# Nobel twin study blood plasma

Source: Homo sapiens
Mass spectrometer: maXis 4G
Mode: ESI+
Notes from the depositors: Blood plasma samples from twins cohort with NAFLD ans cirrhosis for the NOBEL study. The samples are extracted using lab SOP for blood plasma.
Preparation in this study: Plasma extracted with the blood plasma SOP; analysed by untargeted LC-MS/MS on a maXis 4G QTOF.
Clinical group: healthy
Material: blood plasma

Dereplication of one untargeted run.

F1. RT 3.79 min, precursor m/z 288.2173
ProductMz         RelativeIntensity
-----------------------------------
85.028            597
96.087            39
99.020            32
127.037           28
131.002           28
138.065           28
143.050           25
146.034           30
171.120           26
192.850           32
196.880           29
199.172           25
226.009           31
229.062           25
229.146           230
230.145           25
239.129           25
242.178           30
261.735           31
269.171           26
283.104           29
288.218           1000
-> The ion is C15H30NO4+. Likely class: Fatty Acyls.
Annotated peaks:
- 288.218: precursor
- 85.028: C4H5O2+

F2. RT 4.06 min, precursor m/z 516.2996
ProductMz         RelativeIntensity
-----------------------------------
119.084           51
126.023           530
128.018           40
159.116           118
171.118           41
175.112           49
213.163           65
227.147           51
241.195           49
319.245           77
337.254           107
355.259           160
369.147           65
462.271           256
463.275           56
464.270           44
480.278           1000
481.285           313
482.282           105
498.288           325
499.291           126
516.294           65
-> [M+H]+ of C26H45NO7S: taurohyocholic acid, CC(CCC(=O)NCCS(=O)(=O)O)C1CCC2C3C(O)C(O)C4CC(O)CCC4(C)C3CCC12C, or an isomer much like it. Likely class: Steroids and steroid derivatives.
Annotated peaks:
- 516.294: precursor
- 498.288: C26H44NO6S+ loss of H2O
- 480.278: C26H42NO5S+ loss of 2 H2O
- 337.254: C24H33O+
- 319.245: C21H35S+
- 241.195: C18H25+
- 227.147: C13H23OS+
- 213.163: C16H21+
- 175.112: C12H15O+
- 159.116: C12H15+
- 128.018: CH6NO6+
- 126.023: C2H8NO3S+
Ranked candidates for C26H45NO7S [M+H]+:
- taurohyocholic acid, CC(CCC(=O)NCCS(=O)(=O)O)C1CCC2C3C(O)C(O)C4CC(O)CCC4(C)C3CCC12C: 0.27
- CC(CCC(=O)NCCS(=O)(=O)O)C1CCC2C3CC(O)C4CC(O)CCC4(C)C3CC(O)C12C: 0.07
- CC(CCC(=O)NCCS(=O)(=O)O)C1CCC2C3(O)CCC4CC(O)CCC4(C)C3CC(O)C12C: 0.05
- other: 0.61

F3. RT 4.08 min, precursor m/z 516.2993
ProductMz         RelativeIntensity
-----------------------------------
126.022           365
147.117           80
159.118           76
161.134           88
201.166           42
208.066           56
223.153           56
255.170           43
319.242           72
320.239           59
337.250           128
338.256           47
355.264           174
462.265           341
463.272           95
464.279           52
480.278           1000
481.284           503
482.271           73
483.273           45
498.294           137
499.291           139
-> Level 3: C26H45NO7S | [M+H]+ | taurohyocholic acid or isomer | N(CCS(=O)(=O)O)C(=O)CCC(C)C1CCC2C3C(O)C(O)C4CC(O)CCC4(C)C3CCC12C Could also be Taurocholic acid (CC(CCC(=O)NCCS(=O)(=O)O)C1CCC2C3C(O)CC4CC(O)CCC4(C)C3CC(O)C12C).
Annotated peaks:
- 481.284: C26H43NO5S+•
- 480.278: C26H42NO5S+ loss of 2 H2O
- 463.272: C23H43O7S+ loss of C3H3N
- 355.264: C24H35O2+
- 319.242: C24H31+
- 126.022: C2H8NO3S+

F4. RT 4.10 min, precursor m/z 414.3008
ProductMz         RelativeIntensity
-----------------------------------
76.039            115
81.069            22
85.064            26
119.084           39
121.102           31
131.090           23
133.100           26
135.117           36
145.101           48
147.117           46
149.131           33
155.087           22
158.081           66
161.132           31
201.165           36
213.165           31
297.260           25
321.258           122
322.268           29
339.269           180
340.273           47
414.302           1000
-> The ion is C26H40NO3+.
Annotated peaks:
- 414.302: precursor
- 339.269: C24H35O+ loss of C2H5NO2
- 321.258: C24H33+ loss of C2H7NO3
- 201.165: C15H21+
- 161.132: C12H17+
- 158.081: C7H12NO3+
- 147.117: C11H15+
- 145.101: C11H13+
- 135.117: C10H15+
- 121.102: C9H13+
- 85.064: C5H9O+
- 76.039: C2H6NO2+
Ranked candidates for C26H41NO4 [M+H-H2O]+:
- CC(CCC(=O)NCC(=O)O)C1CCC2C3CC=C4CC(O)CCC4(C)C3CCC12C: 0.30
- other: 0.70

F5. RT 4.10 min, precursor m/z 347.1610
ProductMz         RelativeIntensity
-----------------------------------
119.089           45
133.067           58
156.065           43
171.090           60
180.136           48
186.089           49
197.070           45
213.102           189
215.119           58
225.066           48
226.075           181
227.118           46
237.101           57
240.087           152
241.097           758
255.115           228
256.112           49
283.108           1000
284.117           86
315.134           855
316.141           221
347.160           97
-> Ion C18H23N2O5+, likely [M+H]+ of C18H22N2O5; structure open.
Annotated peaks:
- 347.160: precursor
- 316.141: C17H20N2O4+•
- 315.134: C17H19N2O4+ loss of CH4O
- 283.108: C16H15N2O3+ loss of C2H8O2
- 241.097: C14H13N2O2+
- 240.087: C11H14NO5+
- 227.118: C14H15N2O+
- 213.102: C13H13N2O+
- 197.070: C12H9N2O+
- 156.065: C7H10NO3+

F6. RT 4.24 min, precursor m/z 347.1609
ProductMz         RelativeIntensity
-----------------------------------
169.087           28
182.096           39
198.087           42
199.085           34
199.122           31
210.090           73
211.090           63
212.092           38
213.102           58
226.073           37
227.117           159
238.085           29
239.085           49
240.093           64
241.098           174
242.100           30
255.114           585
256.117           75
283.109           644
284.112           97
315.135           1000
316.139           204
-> Ion C18H23N2O5+, likely [M+H]+ of C18H22N2O5; structure open.
Annotated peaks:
- 315.135: C17H19N2O4+ loss of CH4O
- 283.109: C16H15N2O3+ loss of C2H8O2
- 255.114: C15H15N2O2+ loss of C3H8O3
- 213.102: C13H13N2O+
- 210.090: C14H12NO+

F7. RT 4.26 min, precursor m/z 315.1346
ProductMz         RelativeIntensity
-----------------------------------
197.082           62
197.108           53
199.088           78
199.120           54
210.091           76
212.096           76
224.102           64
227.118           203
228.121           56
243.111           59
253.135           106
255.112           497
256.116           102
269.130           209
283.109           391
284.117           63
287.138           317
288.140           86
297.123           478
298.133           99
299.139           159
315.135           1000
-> The ion is C17H19N2O4+.
Annotated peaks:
- 315.135: precursor
- 297.123: C17H17N2O3+ loss of H2O
- 287.138: C16H19N2O3+ loss of CO
- 255.112: C15H15N2O2+ loss of C2H4O2
- 253.135: C16H17N2O+ loss of CH2O3
- 227.118: C14H15N2O+ loss of C3H4O3
- 210.091: C14H12NO+
- 197.108: C13H13N2+

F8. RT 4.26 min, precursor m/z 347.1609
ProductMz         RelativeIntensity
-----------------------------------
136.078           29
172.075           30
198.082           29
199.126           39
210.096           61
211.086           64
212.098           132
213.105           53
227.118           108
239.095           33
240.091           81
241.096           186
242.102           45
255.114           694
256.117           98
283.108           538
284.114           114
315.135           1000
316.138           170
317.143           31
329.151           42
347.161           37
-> Ion C18H23N2O5+, likely [M+H]+ of C18H22N2O5; structure open.
Annotated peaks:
- 347.161: precursor
- 315.135: C17H19N2O4+ loss of CH4O
- 283.108: C16H15N2O3+ loss of C2H8O2
- 227.118: C14H15N2O+
- 211.086: C13H11N2O+

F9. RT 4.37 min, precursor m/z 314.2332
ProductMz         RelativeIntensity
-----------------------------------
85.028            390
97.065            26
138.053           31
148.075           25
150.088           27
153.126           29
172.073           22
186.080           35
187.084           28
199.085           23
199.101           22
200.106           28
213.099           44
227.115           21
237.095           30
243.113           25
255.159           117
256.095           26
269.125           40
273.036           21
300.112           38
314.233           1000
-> The ion is C17H32NO4+. Likely class: Fatty Acyls.
Annotated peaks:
- 314.233: precursor
- 255.159: C14H23O4+ loss of C3H9N
- 148.075: C9H10NO+
- 97.065: C6H9O+
- 85.028: C4H5O2+

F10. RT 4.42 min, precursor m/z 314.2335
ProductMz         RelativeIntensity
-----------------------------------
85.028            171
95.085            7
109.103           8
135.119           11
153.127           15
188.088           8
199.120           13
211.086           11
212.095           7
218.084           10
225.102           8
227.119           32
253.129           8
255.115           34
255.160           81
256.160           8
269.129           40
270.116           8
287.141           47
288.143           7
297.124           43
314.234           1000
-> The ion is C17H32NO4+.
Annotated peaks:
- 314.234: precursor
- 255.160: C14H23O4+ loss of C3H9N
- 153.127: C10H17O+
- 95.085: C7H11+
- 85.028: C4H5O2+

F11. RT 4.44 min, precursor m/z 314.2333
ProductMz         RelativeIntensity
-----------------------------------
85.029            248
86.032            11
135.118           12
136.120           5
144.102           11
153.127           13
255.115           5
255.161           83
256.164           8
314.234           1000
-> CAR 10:1, C17H31NO4, [M+H]+; acylcarnitine by its class-specific fragments. The chain is known only by its carbons and double bonds.
Annotated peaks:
- 314.234: precursor
- 153.127: C10H17O+
- 144.102: C7H14NO2+
- 85.029: C4H5O2+

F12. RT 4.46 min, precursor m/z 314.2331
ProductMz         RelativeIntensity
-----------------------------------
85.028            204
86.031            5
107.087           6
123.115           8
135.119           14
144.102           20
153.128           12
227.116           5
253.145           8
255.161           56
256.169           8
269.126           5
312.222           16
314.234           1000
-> Level 3: CAR 10:1 | C17H31NO4 | [M+H]+.
Annotated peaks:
- 314.234: precursor
- 153.128: C10H17O+
- 144.102: C7H14NO2+
- 85.028: C4H5O2+

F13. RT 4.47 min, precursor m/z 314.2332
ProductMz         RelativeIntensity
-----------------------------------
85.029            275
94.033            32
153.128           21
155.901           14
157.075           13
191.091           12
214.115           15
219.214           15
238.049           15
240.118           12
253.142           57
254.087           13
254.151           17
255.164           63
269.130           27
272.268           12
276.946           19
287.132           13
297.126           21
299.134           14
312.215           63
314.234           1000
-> The ion is C17H32NO4+. Likely class: Fatty Acyls.
Annotated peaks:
- 314.234: precursor
- 153.128: C10H17O+
- 85.029: C4H5O2+

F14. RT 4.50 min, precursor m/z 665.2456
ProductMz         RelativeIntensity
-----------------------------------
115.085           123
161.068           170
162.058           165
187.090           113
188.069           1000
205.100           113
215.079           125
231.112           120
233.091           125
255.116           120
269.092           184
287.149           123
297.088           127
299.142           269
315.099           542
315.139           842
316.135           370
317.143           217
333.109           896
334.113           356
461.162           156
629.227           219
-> Unknown.

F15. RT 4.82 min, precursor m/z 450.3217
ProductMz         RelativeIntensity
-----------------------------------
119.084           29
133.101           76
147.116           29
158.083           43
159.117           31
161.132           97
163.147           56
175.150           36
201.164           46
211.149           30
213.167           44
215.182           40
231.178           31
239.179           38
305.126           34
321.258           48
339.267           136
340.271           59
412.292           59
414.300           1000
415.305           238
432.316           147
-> Tentative: Glycoursodeoxycholic acid (C26H43NO5, [M+H]+), CC(CCC(=O)NCC(=O)O)C1CCC2C3C(O)CC4CC(O)CCC4(C)C3CCC12C, or a close isomer. Compound class: Steroids and steroid derivatives.
Annotated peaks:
- 414.300: C26H40NO3+ loss of 2 H2O
- 339.267: C24H35O+
- 321.258: C24H33+
- 239.179: C18H23+
- 211.149: C16H19+
- 201.164: C15H21+
- 163.147: C12H19+
- 161.132: C12H17+
- 147.116: C11H15+

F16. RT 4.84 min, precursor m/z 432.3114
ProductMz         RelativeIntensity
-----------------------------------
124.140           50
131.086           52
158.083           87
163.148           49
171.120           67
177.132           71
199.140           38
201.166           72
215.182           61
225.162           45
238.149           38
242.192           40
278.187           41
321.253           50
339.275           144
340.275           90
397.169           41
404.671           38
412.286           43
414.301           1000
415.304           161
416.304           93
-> The ion is C26H42NO4+.
Annotated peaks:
- 414.301: C26H40NO3+ loss of H2O
- 163.148: C12H19+
- 131.086: C10H11+

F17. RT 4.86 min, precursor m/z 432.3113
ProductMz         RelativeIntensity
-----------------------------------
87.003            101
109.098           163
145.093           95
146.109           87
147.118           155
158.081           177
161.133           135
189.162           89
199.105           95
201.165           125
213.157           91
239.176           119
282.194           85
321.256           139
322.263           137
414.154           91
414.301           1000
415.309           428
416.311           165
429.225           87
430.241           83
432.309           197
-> The ion is C26H42NO4+.
Annotated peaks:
- 432.309: precursor
- 415.309: C26H41NO3+•
- 414.301: C26H40NO3+ loss of H2O
- 161.133: C12H17+
- 158.081: C7H12NO3+

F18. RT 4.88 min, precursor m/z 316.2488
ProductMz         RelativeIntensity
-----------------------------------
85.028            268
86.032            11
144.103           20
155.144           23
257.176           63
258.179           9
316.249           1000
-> Fragments are those of a acylcarnitine. Mass fits CAR 10:0, C17H33NO4, as [M+H]+. The spectrum gives chain length, not branching or attachment site.
Annotated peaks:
- 316.249: precursor
- 155.144: C10H19O+
- 144.103: C7H14NO2+
- 85.028: C4H5O2+

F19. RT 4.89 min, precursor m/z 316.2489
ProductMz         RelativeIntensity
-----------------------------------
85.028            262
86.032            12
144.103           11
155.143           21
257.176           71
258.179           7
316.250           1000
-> [M+H]+ of CAR 10:0, C17H33NO4 (rule-based lipid annotation).
Annotated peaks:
- 316.250: precursor
- 257.176: C14H25O4+ loss of C3H9N
- 155.143: C10H19O+
- 85.028: C4H5O2+

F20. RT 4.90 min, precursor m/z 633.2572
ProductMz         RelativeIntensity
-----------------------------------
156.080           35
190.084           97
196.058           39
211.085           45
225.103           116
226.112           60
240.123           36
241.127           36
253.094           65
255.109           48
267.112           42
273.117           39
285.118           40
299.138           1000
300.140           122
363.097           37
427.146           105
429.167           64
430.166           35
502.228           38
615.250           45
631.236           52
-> C32H32F3N8O3+ fits the precursor and fragments; [M+H]+ of C32H31F3N8O3. Structure not assigned.
Annotated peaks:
- 285.118: C9H16F3N4O3+
- 226.112: C6H14F2N5O2+

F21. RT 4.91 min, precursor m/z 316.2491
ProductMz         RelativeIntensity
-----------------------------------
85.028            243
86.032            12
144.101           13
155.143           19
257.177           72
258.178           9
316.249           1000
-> The ion is C17H34NO4+. Likely class: Fatty Acyls.
Annotated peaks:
- 316.249: precursor
- 155.143: C10H19O+
- 144.101: C7H14NO2+
- 85.028: C4H5O2+

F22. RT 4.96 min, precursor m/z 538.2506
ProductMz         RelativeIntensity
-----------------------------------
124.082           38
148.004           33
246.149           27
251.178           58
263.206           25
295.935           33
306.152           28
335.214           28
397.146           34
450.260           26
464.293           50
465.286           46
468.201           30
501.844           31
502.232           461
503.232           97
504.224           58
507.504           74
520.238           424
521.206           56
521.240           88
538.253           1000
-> No annotation.

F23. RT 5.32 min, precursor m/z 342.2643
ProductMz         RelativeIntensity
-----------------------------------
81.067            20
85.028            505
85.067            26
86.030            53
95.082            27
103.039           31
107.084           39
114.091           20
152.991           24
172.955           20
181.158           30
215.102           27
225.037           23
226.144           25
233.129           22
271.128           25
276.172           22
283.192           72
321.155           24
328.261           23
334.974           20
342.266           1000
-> [M+H]+ of CAR 12:1, C19H35NO4 (rule-based lipid annotation). The chain is known only by its carbons and double bonds.
Annotated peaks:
- 342.266: precursor
- 226.144: C12H20NO3+
- 181.158: C12H21O+
- 103.039: C4H7O3+
- 85.028: C4H5O2+

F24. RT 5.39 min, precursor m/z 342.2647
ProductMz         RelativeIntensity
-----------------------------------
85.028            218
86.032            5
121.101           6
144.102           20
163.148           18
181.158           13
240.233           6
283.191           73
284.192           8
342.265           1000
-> Fragments are those of a acylcarnitine. Mass fits CAR 12:1, C19H35NO4, as [M+H]+. Double-bond position and branching are not determined.
Annotated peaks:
- 342.265: precursor
- 283.191: C16H27O4+ loss of C3H9N
- 181.158: C12H21O+
- 163.148: C12H19+
- 144.102: C7H14NO2+
- 85.028: C4H5O2+

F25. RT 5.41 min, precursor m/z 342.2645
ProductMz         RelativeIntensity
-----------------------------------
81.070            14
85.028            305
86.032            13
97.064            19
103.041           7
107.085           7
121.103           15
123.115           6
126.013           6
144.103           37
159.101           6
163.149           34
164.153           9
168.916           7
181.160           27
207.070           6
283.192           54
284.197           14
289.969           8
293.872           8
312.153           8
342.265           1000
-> acylcarnitine; CAR 12:1; C19H35NO4; [M+H]+.
Annotated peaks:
- 342.265: precursor
- 144.103: C7H14NO2+
- 97.064: C6H9O+
- 85.028: C4H5O2+
- 81.070: C6H9+
